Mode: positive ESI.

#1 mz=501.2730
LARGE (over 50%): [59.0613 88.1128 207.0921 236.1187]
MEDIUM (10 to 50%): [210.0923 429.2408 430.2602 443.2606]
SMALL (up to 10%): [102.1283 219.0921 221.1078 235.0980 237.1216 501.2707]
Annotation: C27H33N8O2+; most likely C27H32N8O2 as [M+H]+. No structure assigned. Confidence 0.92. It comes off at 116 s.
Assigned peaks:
501.2707 C27H33N8O2+ (precursor)
443.2606 C26H31N6O+
430.2602 C26H32N5O+
429.2408 C25H29N6O+
236.1187 C15H14N3+
235.0980 C14H11N4+
221.1078 C15H13N2+
219.0921 C15H11N2+
210.0923 C14H12NO+
207.0921 C14H11N2+
102.1283 C6H16N+
88.1128 C5H14N+
59.0613 C2H7N2+

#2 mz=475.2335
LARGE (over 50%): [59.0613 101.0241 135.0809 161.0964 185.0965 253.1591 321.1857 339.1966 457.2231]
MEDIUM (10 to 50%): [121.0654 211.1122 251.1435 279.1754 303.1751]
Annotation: Neutral formula C26H34O8 ([M+H]+); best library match Methylprednisolone hemisuccinate, SMILES CC1CC2C(C(O)CC3(C)C2CCC3(O)C(=O)COC(=O)CCC(=O)O)C2(C)C=CC(=O)C=C12. The spectrum does not separate it from CC1=C2CC(=O)C=CC2(C)C2C(O)CC3(C)C(CCC3(O)C(=O)COC(=O)CCC(=O)O)C2C1. (Lipids and lipid-like molecules / Steroids and steroid derivatives). It comes off at 116 s.
Assigned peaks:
457.2231 C26H33O7+
339.1966 C22H27O3+
321.1857 C22H25O2+
279.1754 C20H23O+
253.1591 C18H21O+
251.1435 C18H19O+
211.1122 C15H15O+
185.0965 C13H13O+
161.0964 C11H13O+
135.0809 C9H11O+
121.0654 C8H9O+
101.0241 C4H5O3+

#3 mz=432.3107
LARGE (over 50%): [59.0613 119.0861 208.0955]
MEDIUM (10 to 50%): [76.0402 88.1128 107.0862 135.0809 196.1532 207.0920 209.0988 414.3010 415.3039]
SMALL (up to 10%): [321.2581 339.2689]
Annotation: Composition C26H42NO4+; not identified further. Confidence 0.99. It comes off at 117 s.
Assigned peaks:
414.3010 C26H40NO3+
339.2689 C24H35O+
321.2581 C24H33+
209.0988 C15H13O+
135.0809 C9H11O+
119.0861 C9H11+
107.0862 C8H11+
88.1128 C5H14N+
76.0402 C2H6NO2+

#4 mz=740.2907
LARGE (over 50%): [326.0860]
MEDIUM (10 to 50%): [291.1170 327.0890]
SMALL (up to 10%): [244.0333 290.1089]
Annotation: No confident match or formula. It comes off at 123 s.

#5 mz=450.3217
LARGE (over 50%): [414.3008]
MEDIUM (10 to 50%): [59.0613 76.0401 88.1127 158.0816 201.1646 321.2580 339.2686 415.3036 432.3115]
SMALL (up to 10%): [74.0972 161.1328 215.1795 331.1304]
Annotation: [M+H]+ of C26H43NO5. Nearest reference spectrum Glycoursodeoxycholic acid, C(CC(C)C1CCC2C3C(O)CC4CC(O)CCC4(C)C3CCC12C)C(=O)NCC(=O)O; the fit is partial, so an isomer is as likely. The isomer glycodeoxycholic acid (CC(CCC(=O)NCC(=O)O)C1CCC2C3CCC4CC(O)CCC4(C)C3CC(O)C12C) fits about as well. It comes off at 124 s.
Assigned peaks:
432.3115 C26H42NO4+
414.3008 C26H40NO3+
339.2686 C24H35O+
321.2580 C24H33+
215.1795 C16H23+
201.1646 C15H21+
161.1328 C12H17+
158.0816 C7H12NO3+
76.0401 C2H6NO2+

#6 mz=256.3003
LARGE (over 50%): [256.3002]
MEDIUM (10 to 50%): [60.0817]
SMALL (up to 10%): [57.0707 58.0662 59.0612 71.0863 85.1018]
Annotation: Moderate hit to Trimethyltetradecylammonium, [N+](C)(C)(C)CCCCCCCCCCCCCC; C17H38N as [M]+. The formula is firmer than the structure. Chain isomers are possible. Class: Organic nitrogen compounds > Organonitrogen compounds. It comes off at 173 s.
Assigned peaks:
256.3002 C17H38N+ (precursor)
85.1018 C6H13+
71.0863 C5H11+
60.0817 C3H10N+
58.0662 C3H8N+
57.0707 C4H9+

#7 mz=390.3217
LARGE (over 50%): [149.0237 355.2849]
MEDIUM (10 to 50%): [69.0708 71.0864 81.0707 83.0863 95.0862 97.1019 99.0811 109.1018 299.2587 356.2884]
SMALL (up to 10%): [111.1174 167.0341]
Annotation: C21H44NO5+; most likely C21H40O5 as [M+NH4]+. No structure assigned. Confidence 0.99. It comes off at 178 s.
Assigned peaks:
355.2849 C21H39O4+
299.2587 C18H35O3+
111.1174 C8H15+
109.1018 C8H13+
99.0811 C6H11O+
97.1019 C7H13+
95.0862 C7H11+
83.0863 C6H11+
81.0707 C6H9+
71.0864 C5H11+
69.0708 C5H9+

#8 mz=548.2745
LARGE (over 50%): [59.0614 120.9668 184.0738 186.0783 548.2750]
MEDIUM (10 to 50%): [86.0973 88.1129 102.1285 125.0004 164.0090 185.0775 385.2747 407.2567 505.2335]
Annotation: Composition C27H44NNaO7P+; not identified further. Class: Glycerophospholipids. Confidence 0.94. It comes off at 179 s.
Assigned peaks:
548.2750 C27H44NNaO7P+ (precursor)
505.2335 C25H39NaO7P+
186.0783 C8H12NO4+
164.0090 C2H8NNaO4P+
102.1285 C6H16N+
88.1129 C5H14N+
86.0973 C5H12N+

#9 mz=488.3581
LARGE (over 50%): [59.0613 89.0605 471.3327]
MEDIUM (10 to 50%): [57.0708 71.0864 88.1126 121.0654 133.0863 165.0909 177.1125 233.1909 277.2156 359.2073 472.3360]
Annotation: Composition C26H50NO7+; not identified further. Class: Benzene and substituted derivatives. Confidence 1.00. It comes off at 182 s.
Assigned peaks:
471.3327 C26H47O7+
359.2073 C18H31O7+
233.1909 C16H25O+
165.0909 C10H13O2+
121.0654 C8H9O+
71.0864 C5H11+
57.0708 C4H9+

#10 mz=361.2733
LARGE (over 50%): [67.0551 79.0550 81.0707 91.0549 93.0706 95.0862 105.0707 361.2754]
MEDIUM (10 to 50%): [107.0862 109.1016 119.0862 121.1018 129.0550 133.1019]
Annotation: Composition C23H37O3+; not identified further. Confidence 1.00. It comes off at 186 s.
Assigned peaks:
361.2754 C23H37O3+ (precursor)
133.1019 C10H13+
129.0550 C6H9O3+
121.1018 C9H13+
119.0862 C9H11+
109.1016 C8H13+
107.0862 C8H11+
105.0707 C8H9+
95.0862 C7H11+
93.0706 C7H9+
91.0549 C7H7+
81.0707 C6H9+
79.0550 C6H7+
67.0551 C5H7+

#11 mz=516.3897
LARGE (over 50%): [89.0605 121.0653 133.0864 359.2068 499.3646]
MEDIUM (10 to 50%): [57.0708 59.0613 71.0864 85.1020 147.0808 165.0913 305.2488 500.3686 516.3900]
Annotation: Composition C28H54NO7+; not identified further. Confidence 0.99. It comes off at 220 s.
Assigned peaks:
516.3900 C28H54NO7+ (precursor)
499.3646 C28H51O7+
359.2068 C18H31O7+
165.0913 C10H13O2+
147.0808 C10H11O+
121.0653 C8H9O+
85.1020 C6H13+
71.0864 C5H11+
57.0708 C4H9+

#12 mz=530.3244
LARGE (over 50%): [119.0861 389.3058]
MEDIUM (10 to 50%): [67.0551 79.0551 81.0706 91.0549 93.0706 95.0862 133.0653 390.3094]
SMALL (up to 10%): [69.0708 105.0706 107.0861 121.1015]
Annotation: [M+H]+ of LPE 22:4, C27H48NO7P (rule-based lipid annotation). It comes off at 230 s.
Assigned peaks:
389.3058 C25H41O3+
133.0653 C9H9O+
121.1015 C9H13+
119.0861 C9H11+
107.0861 C8H11+
105.0706 C8H9+
95.0862 C7H11+
93.0706 C7H9+
91.0549 C7H7+
81.0706 C6H9+
79.0551 C6H7+
69.0708 C5H9+
67.0551 C5H7+

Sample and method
Species: Homo sapiens
Acquired on: Q-Exactive
Preparation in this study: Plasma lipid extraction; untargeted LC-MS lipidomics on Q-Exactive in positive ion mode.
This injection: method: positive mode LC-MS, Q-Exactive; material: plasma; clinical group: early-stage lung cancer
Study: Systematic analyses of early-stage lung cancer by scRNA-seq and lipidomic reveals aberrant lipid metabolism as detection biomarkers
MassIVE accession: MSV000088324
